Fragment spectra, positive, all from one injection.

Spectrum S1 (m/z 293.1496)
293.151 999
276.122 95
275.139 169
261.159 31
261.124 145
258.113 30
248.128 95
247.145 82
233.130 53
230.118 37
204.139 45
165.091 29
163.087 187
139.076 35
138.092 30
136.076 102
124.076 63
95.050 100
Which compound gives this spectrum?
The ion is C15H21N2O4+. RT = 223 s

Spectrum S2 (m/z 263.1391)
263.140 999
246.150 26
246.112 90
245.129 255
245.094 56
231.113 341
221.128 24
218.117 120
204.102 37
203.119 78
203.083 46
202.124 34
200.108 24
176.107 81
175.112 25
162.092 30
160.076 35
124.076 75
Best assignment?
The ion is C14H19N2O3+. RT = 224 s

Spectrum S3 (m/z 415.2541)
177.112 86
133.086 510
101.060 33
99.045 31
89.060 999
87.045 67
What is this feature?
Nonaethylene glycol, OCCOCCOCCOCCOCCOCCOCCOCCOCCO; C18H38O10, [M+H]+. No standard was run. RT = 225 s.
Ranked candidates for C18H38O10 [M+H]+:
  Nonaethylene glycol, OCCOCCOCCOCCOCCOCCOCCOCCOCCO: 90%
  none of these: 10%

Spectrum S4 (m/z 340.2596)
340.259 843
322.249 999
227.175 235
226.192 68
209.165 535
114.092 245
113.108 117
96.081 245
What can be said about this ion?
The ion is C18H34N3O3+. Class: Lactams. RT = 228 s

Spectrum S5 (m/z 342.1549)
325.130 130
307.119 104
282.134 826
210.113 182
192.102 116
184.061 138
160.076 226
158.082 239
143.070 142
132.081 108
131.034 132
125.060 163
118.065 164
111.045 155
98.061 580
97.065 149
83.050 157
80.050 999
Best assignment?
The ion is C16H24NO7+. RT = 229 s

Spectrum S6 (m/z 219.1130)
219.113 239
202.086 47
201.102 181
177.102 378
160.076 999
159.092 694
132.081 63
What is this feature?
Level 3: related to the [M+H]+ ion of C5:0 Serotonin, CCCCC(=O)NCCc1c[nH]c2ccc(O)cc12, with -C3H6 (-42.0470 Da). Formula C12H14N2O2, [M+H]+. The formula is firmer than the structure. RT = 229 s

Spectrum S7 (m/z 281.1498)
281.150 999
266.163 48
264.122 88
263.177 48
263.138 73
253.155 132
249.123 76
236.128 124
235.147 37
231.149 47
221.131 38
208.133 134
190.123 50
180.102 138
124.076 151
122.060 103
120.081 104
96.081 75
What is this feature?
The ion is C14H21N2O4+. RT = 229 s

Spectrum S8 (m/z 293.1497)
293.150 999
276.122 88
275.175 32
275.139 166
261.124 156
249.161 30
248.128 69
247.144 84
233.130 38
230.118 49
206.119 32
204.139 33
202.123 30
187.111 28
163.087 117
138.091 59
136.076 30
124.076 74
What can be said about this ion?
The ion is C15H21N2O4+. RT = 230 s

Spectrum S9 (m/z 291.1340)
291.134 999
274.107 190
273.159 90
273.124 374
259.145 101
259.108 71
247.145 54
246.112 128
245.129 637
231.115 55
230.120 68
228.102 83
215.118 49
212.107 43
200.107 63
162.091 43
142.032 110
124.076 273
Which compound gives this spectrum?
Fragments: 273.124 C15H17N2O3+, 245.129 C14H17N2O2+, 124.076 C7H10NO+. The ion is C15H19N2O4+. RT = 231 s

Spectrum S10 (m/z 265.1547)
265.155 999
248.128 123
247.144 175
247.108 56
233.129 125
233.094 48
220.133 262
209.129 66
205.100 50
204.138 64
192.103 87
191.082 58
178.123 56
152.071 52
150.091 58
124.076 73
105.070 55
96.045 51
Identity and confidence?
Assigned ions: 248.128 C14H18NO3+, 247.144 C14H19N2O2+, 233.129 C13H17N2O2+, 220.133 C13H18NO2+. The ion is C14H21N2O3+. RT = 232 s

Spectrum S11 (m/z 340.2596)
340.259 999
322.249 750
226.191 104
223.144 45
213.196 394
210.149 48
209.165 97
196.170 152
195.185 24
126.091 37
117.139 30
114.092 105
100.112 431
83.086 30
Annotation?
Fragments: 322.249 C18H32N3O2+, 213.196 C12H25N2O+, 196.170 C12H22NO+, 100.112 C6H14N+. The ion is C18H34N3O3+. RT = 241 s

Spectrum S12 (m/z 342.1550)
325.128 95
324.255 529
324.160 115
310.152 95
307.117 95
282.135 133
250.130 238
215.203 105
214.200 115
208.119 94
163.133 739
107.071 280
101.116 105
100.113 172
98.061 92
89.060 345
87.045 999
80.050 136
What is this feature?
Peaks explained: 163.133 C8H19O3+, 107.071 C4H11O3+, 89.060 C4H9O2+, 87.045 C4H7O2+. The ion is C16H24NO7+. RT = 241 s

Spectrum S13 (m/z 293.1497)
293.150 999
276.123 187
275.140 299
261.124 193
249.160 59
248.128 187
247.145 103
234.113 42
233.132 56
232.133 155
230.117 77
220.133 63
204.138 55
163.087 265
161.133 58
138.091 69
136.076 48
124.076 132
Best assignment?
The ion is C15H21N2O4+. RT = 243 s

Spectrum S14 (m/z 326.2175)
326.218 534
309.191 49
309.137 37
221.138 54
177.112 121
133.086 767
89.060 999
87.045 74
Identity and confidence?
Ion C14H32NO7+, likely [M+NH4]+ of C14H28O7; structure open. RT = 244 s.
Ranked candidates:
  21-Crown-7, C1COCCOCCOCCOCCOCCOCCO1 as [M+NH4]+: 45%
  C=COCCOCCOCCOCCOCCOCCO as [M+NH4]+: 12%
  2-methyl-1,3,6,9,12,15,18-heptaoxacycloicosane, CC1OCCOCCOCCOCCOCCOCCO1 as [M+NH4]+: 7%
  NCCOCCOCCOCCOCCOCCOCCO as [M+H]+: 3%
  none of these: 33%

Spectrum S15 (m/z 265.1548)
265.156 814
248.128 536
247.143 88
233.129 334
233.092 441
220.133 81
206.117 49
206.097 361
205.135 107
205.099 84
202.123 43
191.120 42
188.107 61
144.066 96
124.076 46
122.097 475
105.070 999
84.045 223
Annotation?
Main product ions: 248.128 C14H18NO3+, 105.070 C8H9+. The ion is C14H21N2O3+. RT = 244 s

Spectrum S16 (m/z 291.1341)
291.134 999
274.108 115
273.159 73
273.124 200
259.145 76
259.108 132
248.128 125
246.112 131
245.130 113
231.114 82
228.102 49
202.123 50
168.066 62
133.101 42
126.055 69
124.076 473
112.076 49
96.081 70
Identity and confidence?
Peaks explained: 273.124 C15H17N2O3+, 259.108 C14H15N2O3+, 124.076 C7H10NO+. The ion is C15H19N2O4+. RT = 244 s

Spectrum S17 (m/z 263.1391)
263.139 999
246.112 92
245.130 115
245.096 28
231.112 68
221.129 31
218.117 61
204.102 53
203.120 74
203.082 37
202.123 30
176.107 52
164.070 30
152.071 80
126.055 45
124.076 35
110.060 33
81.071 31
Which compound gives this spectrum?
Fragment formulas: 246.112 C14H16NO3+, 245.130 C14H17N2O2+, 203.120 C12H15N2O+, 152.071 C8H10NO2+. The ion is C14H19N2O3+. RT = 245 s

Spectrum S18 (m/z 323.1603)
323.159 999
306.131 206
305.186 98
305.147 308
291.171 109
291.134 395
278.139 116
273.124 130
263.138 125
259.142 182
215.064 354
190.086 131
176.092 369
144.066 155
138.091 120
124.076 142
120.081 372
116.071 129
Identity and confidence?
Assigned ions: 291.134 C15H19N2O4+, 120.081 C8H10N+. Ion C16H23N2O5+, likely [M+H]+ of C16H22N2O5; structure open. Class: Carboxylic acids and derivatives. RT = 246 s

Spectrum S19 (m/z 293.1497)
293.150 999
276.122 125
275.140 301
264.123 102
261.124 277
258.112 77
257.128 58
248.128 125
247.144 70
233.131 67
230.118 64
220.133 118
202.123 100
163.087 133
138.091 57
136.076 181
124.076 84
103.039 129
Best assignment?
The ion is C15H21N2O4+. RT = 249 s.
Ranked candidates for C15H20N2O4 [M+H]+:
  Epiderstatin, CC1CC(C)C(O)=NC1=CC(=O)CC1CC(=O)N=C(O)C1: 19%
  CC1(C)CC(=O)C(C(=N)CC2CC(=O)NC(=O)C2)=C(O)C1: 10%
  Bripiodionen, CC(C)C1OC(=C2C(=O)C(CC(N)=O)N=C2O)C=CC1C: 9%
  CC1CC(C)C(O)=C(C(=N)CC2CC(=O)NC(=O)C2)C1=O: 6%
  Fusarochromanone, CC1(C)CC(=O)c2c(ccc(C(=O)CC(N)CO)c2N)O1: 4%
  none of these: 52%

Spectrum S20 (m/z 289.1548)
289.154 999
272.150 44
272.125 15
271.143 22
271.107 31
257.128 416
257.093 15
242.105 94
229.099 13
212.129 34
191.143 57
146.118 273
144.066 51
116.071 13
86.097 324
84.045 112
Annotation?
Peaks explained: 257.128 C15H17N2O2+, 146.118 C7H16NO2+, 86.097 C5H12N+. Ion C16H21N2O3+, likely [M+H]+ of C16H20N2O3; structure open. RT = 250 s

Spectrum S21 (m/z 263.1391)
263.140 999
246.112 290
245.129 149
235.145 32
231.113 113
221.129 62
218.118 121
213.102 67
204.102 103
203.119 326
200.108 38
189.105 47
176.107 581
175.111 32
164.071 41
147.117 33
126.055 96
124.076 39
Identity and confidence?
The ion is C14H19N2O3+. RT = 252 s

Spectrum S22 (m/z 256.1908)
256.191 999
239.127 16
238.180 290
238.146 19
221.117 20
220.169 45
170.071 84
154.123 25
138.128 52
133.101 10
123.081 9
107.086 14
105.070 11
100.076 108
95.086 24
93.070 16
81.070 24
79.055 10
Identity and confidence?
Main product ions: 238.180 C14H24NO2+, 220.169 C14H22NO+, 138.128 C9H16N+, 100.076 C5H10NO+. Ion C14H26NO3+, likely [M+H]+ of C14H25NO3; structure open. RT = 253 s

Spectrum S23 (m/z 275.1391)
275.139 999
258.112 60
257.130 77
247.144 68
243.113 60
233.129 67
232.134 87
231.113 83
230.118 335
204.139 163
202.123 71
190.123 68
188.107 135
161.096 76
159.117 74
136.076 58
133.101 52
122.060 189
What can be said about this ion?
The ion is C15H19N2O3+. RT = 256 s

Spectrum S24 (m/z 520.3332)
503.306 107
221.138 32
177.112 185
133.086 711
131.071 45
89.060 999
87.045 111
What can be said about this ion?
Losses: H3N (ammonia) to 503.306. Neutral formula C22H46O12 ([M+NH4]+); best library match undecaethylene glycol, SMILES O(CCOCCOCCO)CCOCCOCCOCCOCCOCCOCCOCCO. RT = 258 s

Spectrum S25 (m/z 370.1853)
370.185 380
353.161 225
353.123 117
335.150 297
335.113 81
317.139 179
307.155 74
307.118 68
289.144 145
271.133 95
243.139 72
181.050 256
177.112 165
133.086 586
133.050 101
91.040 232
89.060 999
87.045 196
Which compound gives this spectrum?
Assigned ions: 353.161 C18H25O7+, 335.150 C18H23O6+, 181.050 C9H9O4+, 91.040 C3H7O3+, 89.060 C4H9O2+, 87.045 C4H7O2+. The ion is C18H28NO7+. RT = 261 s

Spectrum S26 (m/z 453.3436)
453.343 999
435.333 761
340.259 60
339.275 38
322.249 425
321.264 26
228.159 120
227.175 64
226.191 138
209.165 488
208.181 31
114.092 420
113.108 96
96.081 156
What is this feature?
Main product ions: 435.333 C24H43N4O3+, 209.165 C12H21N2O+. The ion is C24H45N4O4+. Class: Lactams. RT = 264 s

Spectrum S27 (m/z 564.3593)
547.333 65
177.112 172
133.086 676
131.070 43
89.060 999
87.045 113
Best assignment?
Fragments: 547.333 C24H51O13+, 177.112 C8H17O4+, 131.070 C6H11O3+, 89.060 C4H9O2+, 87.045 C4H7O2+. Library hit: dodecaethylene glycol; C24H50O13; [M+NH4]+; O(CCOCCOCCOCCO)CCOCCOCCOCCOCCOCCOCCOCCO. RT = 268 s

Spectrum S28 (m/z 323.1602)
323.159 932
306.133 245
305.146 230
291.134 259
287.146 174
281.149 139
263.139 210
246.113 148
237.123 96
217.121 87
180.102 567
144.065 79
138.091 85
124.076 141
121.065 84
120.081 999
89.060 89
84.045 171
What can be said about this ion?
The ion is C16H23N2O5+. Class: Carboxylic acids and derivatives. RT = 269 s

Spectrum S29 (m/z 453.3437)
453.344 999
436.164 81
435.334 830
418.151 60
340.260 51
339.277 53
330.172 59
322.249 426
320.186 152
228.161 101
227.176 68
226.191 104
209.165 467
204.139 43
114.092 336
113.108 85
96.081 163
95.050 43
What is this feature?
The ion is C24H45N4O4+. RT = 270 s

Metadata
Source given for the study: environmental samples
Mass spectrometer: Q Exactive
Study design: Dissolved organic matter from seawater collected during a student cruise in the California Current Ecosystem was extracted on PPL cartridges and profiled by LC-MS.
Run details: material: seawater dissolved organic matter; extract: solid-phase extraction, PPL cartridge; setting: California Current Ecosystem, open ocean
Study: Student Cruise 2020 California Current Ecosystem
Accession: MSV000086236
